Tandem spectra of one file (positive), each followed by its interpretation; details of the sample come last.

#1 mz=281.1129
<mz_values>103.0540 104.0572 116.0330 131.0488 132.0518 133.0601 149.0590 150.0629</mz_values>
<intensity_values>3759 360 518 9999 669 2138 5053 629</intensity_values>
<ann>"C8H7+" "" "C4H6NO3+" "C9H7O+" "" "C4H9N2O3+" "C9H9O2+" ""</ann>
C13H17N2O5+; most likely C13H16N2O5 as [M+H]+. No structure assigned. (p = 0.91). Retention time: 0.4 min.
Candidates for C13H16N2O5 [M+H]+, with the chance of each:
NC(=O)CC(NCC=Cc1ccc(O)c(O)c1)C(=O)O (in silico) (18%)
none of these (82%)

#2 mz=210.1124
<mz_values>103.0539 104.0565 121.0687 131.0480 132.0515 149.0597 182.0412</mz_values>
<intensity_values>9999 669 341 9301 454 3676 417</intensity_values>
<ann>"C8H7+" "" "" "C9H7O+" "" "C9H9O2+" ""</ann>
Composition C11H16NO3+; not identified further. (p = 0.99). Retention time: 0.5 min.
Candidates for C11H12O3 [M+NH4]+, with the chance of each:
1-hydroxyethyl (E)-3-phenylprop-2-enoate, CC(O)OC(=O)C=Cc1ccccc1 (12%)
none of these (88%)

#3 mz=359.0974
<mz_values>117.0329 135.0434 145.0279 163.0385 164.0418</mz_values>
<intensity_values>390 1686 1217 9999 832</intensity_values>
<ann>"" "C8H7O2+" "C9H5O2+" "C9H7O3+" ""</ann>
C15H19O10+; most likely C15H18O10 as [M+H]+. No structure assigned. (p = 0.98). Retention time: 0.7 min.
Candidates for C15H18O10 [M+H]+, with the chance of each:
O=C(C=Cc1ccc(O)c(O)c1)OC(C(=O)O)C(O)C(O)C(O)CO (in silico) (11%)
O=C(C=Cc1ccc(O)c(O)c1)OC(=O)C(O)C(O)C(O)C(O)CO (9%)
O=C(C=Cc1ccc(O)c(O)c1)OCC(O)C(O)C(O)C(O)C(=O)O (in silico) (6%)
O=C(C=Cc1ccc(O)c(O)c1)OOCC1OC(O)C(O)C(O)C1O (3%)
none of these (71%)

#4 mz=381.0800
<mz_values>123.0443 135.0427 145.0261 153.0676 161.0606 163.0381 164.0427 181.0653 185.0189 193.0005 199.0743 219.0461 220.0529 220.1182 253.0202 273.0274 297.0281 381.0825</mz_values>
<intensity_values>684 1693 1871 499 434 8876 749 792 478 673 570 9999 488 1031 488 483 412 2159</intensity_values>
<ann>"C7H7O2+" "C8H7O2+" "C7H6NaO2+" "" "" "C9H7O3+" "" "" "" "" "C13H11O2+" "C6H12NaO7+" "" "" "" "" "" "precursor"</ann>
C15H18NaO10+; most likely C15H18O10 as [M+Na]+. No structure assigned. (p = 0.97). Retention time: 0.8 min.
Candidates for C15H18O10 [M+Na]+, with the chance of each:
O=C(C=Cc1ccc(O)c(O)c1)OC(C(=O)O)C(O)C(O)C(O)CO (in silico) (7%)
O=C(C=Cc1ccc(O)c(O)c1)OCC(O)C(O)C(O)C(O)C(=O)O (in silico) (5%)
O=C(C=Cc1ccc(O)c(O)c1)OC(=O)C(O)C(O)C(O)C(O)CO (4%)
none of these (84%)

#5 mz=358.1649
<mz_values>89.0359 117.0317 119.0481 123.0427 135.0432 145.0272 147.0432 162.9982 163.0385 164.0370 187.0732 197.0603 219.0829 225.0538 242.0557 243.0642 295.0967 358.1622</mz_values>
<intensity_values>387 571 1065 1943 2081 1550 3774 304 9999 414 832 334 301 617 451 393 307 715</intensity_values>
<ann>"" "" "C8H7O+" "C7H7O2+" "C8H7O2+" "C9H5O2+" "C9H7O2+" "" "C9H7O3+" "" "" "" "" "C14H9O3+" "" "" "" "precursor"</ann>
Composition C20H24NO5+; not identified further. (p = 0.95). Retention time: 1.0 min.

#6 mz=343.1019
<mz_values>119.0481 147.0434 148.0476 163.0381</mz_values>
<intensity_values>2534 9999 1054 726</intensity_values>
<ann>"C8H7O+" "C9H7O2+" "" "C9H7O3+"</ann>
C15H19O9+; most likely C15H18O9 as [M+H]+. No structure assigned. (p = 0.99). Retention time: 1.1 min.

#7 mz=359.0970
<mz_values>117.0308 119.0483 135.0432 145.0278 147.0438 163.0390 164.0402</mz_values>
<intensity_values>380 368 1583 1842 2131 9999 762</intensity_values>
<ann>"" "" "C8H7O2+" "C9H5O2+" "C9H7O2+" "C9H7O3+" ""</ann>
C15H19O10+; most likely C15H18O10 as [M+H]+. No structure assigned. (p = 0.97). Retention time: 1.8 min.
Candidates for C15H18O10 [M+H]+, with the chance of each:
O=C(C=Cc1ccc(O)c(O)c1)OC(C(=O)O)C(O)C(O)C(O)CO (in silico) (11%)
O=C(C=Cc1ccc(O)c(O)c1)OC(=O)C(O)C(O)C(O)C(O)CO (9%)
O=C(C=Cc1ccc(O)c(O)c1)OCC(O)C(O)C(O)C(O)C(=O)O (in silico) (6%)
O=C(C=Cc1ccc(O)c(O)c1)OOCC1OC(O)C(O)C(O)C1O (3%)
none of these (71%)

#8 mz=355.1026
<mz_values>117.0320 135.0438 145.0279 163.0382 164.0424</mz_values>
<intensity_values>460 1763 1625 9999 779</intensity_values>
<ann>"" "C8H7O2+" "C9H5O2+" "C9H7O3+" ""</ann>
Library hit: Chlorogenic Acid; C16H18O9; [M+H]+; O=C(C=Cc1ccc(O)c(O)c1)OC1CC(O)(C(=O)O)CC(O)C1O. The spectrum does not separate it from Cryptochlorogenic acid (O=C(C=Cc1ccc(O)c(O)c1)OC1C(O)CC(O)(C(=O)O)CC1O). Retention time: 2.2 min.

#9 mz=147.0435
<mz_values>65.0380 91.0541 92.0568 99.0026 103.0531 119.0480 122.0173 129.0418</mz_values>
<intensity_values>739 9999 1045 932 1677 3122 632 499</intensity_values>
<ann>"C5H5+" "C7H7+" "" "" "C8H7+" "C8H7O+" "" ""</ann>
Composition C9H7O2+; not identified further. (p = 1.00). Retention time: 2.9 min.

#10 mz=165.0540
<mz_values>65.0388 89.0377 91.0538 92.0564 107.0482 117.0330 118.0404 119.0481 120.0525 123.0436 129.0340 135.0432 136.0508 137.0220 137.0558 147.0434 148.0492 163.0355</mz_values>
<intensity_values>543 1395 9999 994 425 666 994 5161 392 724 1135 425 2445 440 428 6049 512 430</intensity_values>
<ann>"" "C7H5+" "C7H7+" "" "C7H7O+" "" "" "C8H7O+" "" "C7H7O2+" "C9H5O+" "" "" "" "" "C9H7O2+" "" ""</ann>
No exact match. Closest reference: 4-Hydroxyphenyllactic acid, CC(O)(C(=O)O)c1ccc(O)cc1 ([M+H]+ 183.0652), shifted by -18.0106 (-H2O). 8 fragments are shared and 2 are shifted. That gives C9H9O3+. The scaffold is a hypothesis. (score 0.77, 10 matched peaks). Retention time: 3.0 min.

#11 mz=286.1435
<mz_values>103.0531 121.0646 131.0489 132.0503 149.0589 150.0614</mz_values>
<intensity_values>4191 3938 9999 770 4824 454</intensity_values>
<ann>"C8H7+" "C8H9O+" "C9H7O+" "" "C9H9O2+" ""</ann>
Composition C17H20NO3+; not identified further. (p = 1.00). Retention time: 3.2 min.

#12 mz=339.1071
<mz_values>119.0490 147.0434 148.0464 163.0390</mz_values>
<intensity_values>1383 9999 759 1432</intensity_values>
<ann>"C8H7O+" "C9H7O2+" "" ""</ann>
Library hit: 1,3,4-trihydroxy-5-[(E)-3-(4-hydroxyphenyl)prop-2-enoyl]oxycyclohexane-1-carboxylic acid; C16H18O8; [M+H]+; O=C(C=Cc1ccc(O)cc1)OC1CC(O)(C(=O)O)CC(O)C1O. Ambiguous: 4-P-Coumaroylquinic acid (O=C(C=Cc1ccc(O)cc1)OC1C(O)CC(O)(C(=O)O)CC1O) fits too. Retention time: 3.2 min.

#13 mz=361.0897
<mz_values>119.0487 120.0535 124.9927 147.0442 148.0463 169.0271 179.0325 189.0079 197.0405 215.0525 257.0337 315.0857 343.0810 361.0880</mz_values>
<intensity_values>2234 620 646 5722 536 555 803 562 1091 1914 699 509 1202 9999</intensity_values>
<ann>"C8H7O+" "" "" "C9H7O2+" "" "" "C9H7O4+" "" "C7H10NaO5+" "C7H12NaO6+" "" "" "" "precursor"</ann>
[M+Na]+ of C16H18O8. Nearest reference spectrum 1,3,4-trihydroxy-5-[(E)-3-(4-hydroxyphenyl)prop-2-enoyl]oxycyclohexane-1-carboxylic acid, O=C(C=Cc1ccc(O)cc1)OC1CC(O)(C(=O)O)CC(O)C1O; the fit is partial, so an isomer is as likely. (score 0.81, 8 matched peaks). Retention time: 3.2 min.

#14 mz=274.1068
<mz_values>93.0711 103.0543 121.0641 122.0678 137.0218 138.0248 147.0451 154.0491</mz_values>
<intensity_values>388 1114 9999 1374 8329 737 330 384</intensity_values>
<ann>"" "C8H7+" "C8H9O+" "" "" "" "" ""</ann>
Composition C15H16NO4+; not identified further. (p = 0.98). Retention time: 3.2 min.

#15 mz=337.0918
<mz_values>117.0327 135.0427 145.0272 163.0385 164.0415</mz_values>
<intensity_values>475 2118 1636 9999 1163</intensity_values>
<ann>"C8H5O+" "C8H7O2+" "C9H5O2+" "C9H7O3+" ""</ann>
C16H17O8+; most likely C16H16O8 as [M+H]+. No structure assigned. (p = 0.81). Retention time: 3.3 min.
Candidates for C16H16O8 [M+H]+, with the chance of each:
Dactylifric acid, O=C(C=Cc1ccc(O)c(O)c1)OC1C=C(C(=O)O)CC(O)C1O (14%)
3-Caffeoylquinic acid lactone, O=C(C=Cc1ccc(O)c(O)c1)OC1CC2(O)CC(OC2=O)C1O (9%)
4-o-caffeoylshikimic acid, O=C(C=Cc1ccc(O)c(O)c1)OC1C(O)C=C(C(=O)O)CC1O (7%)
O=C(C=Cc1ccc(O)c(O)c1)OC12CC(O)C(O)C(C1)OC2=O (5%)
none of these (65%)

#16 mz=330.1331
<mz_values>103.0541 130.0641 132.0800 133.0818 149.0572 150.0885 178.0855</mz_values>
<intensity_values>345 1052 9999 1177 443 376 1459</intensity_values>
<ann>"" "C9H8N+" "C9H10N+" "" "" "" "C10H12NO2+"</ann>
Best ion formula, uncertain: C18H20NO5+. (p = 0.63). Retention time: 3.3 min.

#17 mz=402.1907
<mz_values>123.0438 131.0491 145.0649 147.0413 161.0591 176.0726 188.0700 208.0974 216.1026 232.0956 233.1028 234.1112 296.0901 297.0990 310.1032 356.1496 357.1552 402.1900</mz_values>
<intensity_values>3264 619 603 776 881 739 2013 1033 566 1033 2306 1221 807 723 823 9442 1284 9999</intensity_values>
<ann>"C7H7O2+" "C9H7O+" "C10H9O+" "" "C10H9O2+" "" "C11H10NO2+" "" "" "C13H14NO3+" "C13H15NO3+•" "C13H16NO3+" "" "" "" "C20H22NO5+" "" "precursor"</ann>
C22H28NO6+; most likely C22H27NO6 as [M+H]+. No structure assigned. (p = 0.94). Retention time: 3.5 min.

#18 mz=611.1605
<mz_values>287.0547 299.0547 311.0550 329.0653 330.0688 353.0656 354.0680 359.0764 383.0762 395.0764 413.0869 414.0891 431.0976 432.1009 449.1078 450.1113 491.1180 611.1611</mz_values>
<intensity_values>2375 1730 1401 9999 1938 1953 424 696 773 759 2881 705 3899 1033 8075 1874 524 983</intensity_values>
<ann>"C15H11O6+" "C16H11O6+" "C17H11O6+" "C17H13O7+" "" "C19H13O7+" "" "C18H15O8+" "C20H15O8+" "" "C21H17O9+" "" "C21H19O10+" "" "C21H21O11+" "" "C23H23O12+" "precursor"</ann>
Composition C27H31O16+; not identified further. (p = 1.00). Retention time: 3.6 min.

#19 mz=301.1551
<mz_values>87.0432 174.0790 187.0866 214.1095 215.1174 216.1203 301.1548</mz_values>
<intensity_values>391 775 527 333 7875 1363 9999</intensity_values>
<ann>"C4H7O2+" "" "C11H11N2O+" "" "C13H15N2O+" "" "precursor"</ann>
C17H21N2O3+; most likely C17H20N2O3 as [M+H]+. No structure assigned. (p = 0.78). Retention time: 3.6 min.

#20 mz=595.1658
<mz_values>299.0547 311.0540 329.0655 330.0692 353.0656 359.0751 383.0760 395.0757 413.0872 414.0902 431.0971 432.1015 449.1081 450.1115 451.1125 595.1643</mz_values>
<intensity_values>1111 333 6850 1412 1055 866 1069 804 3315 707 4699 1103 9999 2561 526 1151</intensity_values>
<ann>"C16H11O6+" "" "C17H13O7+" "" "C19H13O7+" "C18H15O8+" "C20H15O8+" "" "C21H17O9+" "" "C21H19O10+" "" "C21H21O11+" "" "" "precursor"</ann>
Composition C27H31O15+; not identified further. (p = 1.00). Retention time: 3.6 min.

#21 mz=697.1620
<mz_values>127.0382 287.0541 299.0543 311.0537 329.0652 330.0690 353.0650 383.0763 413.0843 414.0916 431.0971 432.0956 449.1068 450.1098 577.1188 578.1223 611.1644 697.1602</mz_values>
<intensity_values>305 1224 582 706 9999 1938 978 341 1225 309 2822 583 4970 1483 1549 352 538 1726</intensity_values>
<ann>"" "C15H11O6+" "C16H11O6+" "C17H11O6+" "C17H13O7+" "" "C19H13O7+" "" "C21H17O9+" "" "C21H19O10+" "" "C21H21O11+" "" "C26H25O15+" "" "" "precursor"</ann>
C30H33O19+; most likely C30H32O19 as [M+H]+. No structure assigned. Class: Flavonoids. (p = 0.95). Retention time: 3.7 min.
Candidates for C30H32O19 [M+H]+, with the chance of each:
O=C(O)CC(=O)OCC1OC(OC2C(c3c(O)cc(O)c4c(=O)cc(-c5ccc(O)c(O)c5)oc34)OC(CO)C(O)C2O)C(O)C(O)C1O (in silico) (15%)
none of these (85%)

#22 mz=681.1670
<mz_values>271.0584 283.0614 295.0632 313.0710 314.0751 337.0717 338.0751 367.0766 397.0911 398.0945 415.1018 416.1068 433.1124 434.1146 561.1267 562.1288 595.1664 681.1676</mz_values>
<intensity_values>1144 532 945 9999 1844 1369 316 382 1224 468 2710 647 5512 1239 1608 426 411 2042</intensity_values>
<ann>"C15H11O5+" "" "" "C17H13O6+" "" "" "" "" "C21H17O8+" "" "C21H19O9+" "" "C21H21O10+" "" "" "" "C27H31O15+" "precursor"</ann>
C30H33O18+; most likely C30H32O18 as [M+H]+. No structure assigned. (p = 0.96). Retention time: 3.8 min.
Candidates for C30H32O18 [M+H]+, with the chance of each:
O=C(O)CC(=O)OCC1OC(OC2C(c3c(O)cc(O)c4c(=O)cc(-c5ccc(O)cc5)oc34)OC(CO)C(O)C2O)C(O)C(O)C1O (in silico) (15%)
O=C(O)CC(=O)OCC1OC(Oc2cc(O)c3c(=O)c(-c4ccc(O)cc4)coc3c2C2OC(CO)C(O)C(O)C2O)C(O)C(O)C1O (4%)
none of these (81%)

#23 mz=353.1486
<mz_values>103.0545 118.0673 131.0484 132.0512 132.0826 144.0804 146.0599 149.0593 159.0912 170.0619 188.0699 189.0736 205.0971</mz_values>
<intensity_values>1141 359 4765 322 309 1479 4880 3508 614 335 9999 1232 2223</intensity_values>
<ann>"C8H7+" "" "C9H7O+" "" "" "C10H10N+" "C9H8NO+" "C9H9O2+" "C10H11N2+" "" "C11H10NO2+" "" "C11H13N2O2+"</ann>
Composition C20H21N2O4+; not identified further. (p = 1.00). Retention time: 3.9 min.

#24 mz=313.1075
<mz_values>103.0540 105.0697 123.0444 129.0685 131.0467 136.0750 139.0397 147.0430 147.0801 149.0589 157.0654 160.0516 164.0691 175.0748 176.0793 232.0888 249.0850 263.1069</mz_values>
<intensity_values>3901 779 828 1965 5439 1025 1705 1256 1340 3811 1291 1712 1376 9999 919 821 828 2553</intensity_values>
<ann>"C8H7+" "C8H9+" "C7H7O2+" "" "" "" "" "C9H7O2+" "C10H11O+" "C9H9O2+" "" "C10H8O2+•" "" "C11H11O2+" "" "" "" ""</ann>
Composition C18H17O5+; not identified further. (p = 0.95). Retention time: 4.1 min.

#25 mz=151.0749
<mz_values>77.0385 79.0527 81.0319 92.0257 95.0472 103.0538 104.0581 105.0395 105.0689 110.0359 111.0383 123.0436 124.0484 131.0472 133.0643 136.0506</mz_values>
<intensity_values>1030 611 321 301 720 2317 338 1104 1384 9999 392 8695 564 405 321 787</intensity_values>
<ann>"C6H5+" "" "" "" "" "C8H7+" "" "" "C8H9+" "C6H6O2+•" "" "C7H7O2+" "" "" "" ""</ann>
Composition C9H11O2+; not identified further. (p = 1.00). Retention time: 4.3 min.

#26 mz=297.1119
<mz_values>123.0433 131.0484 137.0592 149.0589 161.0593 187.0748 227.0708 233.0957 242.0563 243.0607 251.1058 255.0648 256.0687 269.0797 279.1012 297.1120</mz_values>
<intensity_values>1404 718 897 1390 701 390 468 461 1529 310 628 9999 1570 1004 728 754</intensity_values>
<ann>"C7H7O2+" "C9H7O+" "C8H9O2+" "C9H9O2+" "C10H9O2+" "" "C14H11O3+" "C17H13O+" "C14H10O4+•" "" "C17H15O2+" "C15H11O4+" "" "C16H13O4+" "C18H15O3+" "precursor"</ann>
Composition C18H17O4+; not identified further. (p = 0.99). Retention time: 4.4 min.

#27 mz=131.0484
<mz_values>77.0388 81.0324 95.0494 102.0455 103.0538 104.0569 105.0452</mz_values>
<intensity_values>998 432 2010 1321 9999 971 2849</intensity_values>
<ann>"C6H5+" "C5H5O+" "" "C8H6+•" "C8H7+" "" ""</ann>
Composition C9H7O+; not identified further. (p = 1.00). Retention time: 4.4 min.

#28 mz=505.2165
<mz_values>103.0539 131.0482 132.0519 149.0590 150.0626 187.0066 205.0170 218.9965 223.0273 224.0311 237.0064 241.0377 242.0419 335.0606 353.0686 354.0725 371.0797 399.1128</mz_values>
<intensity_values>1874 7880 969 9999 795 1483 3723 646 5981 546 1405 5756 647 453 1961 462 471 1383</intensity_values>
Not annotated. Retention time: 4.5 min.

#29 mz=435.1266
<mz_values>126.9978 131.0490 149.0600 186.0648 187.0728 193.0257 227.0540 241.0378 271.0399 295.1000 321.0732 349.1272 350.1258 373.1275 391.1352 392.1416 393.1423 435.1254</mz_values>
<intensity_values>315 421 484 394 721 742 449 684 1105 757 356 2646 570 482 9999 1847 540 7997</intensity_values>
<ann>"" "C9H7O+" "C9H9O2+" "" "C10H12NaO2+" "C11H6NaO2+" "C10H11O6+" "" "" "" "" "C18H21O7+" "" "" "C18H24NaO8+" "" "" "precursor"</ann>
C19H24NaO10+; most likely C19H24O10 as [M+Na]+. No structure assigned. (p = 0.94). Retention time: 4.5 min.
Candidates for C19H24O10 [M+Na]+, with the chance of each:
C=CCc1ccc(OC2OC(COC(=O)CC(=O)O)C(O)C(O)C2O)c(OC)c1 (45%)
none of these (55%)

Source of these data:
Source given for the study: food metagenome
Mass spectrometer: maXis
Preparation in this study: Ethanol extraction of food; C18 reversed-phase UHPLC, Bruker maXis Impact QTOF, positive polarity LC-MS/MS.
Study design: Untargeted LC-MS/MS metabolomics of commercial candy and confectionery products from the Global FoodOmics project. Each food item is extracted with ethanol and compared across product types; blanks and a standard mix are included.
Method: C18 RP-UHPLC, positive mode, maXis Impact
Material: Betel_nut_leaf
Extract: ethanol
Project: GFOP - Food - Plate23 candy complex
Repository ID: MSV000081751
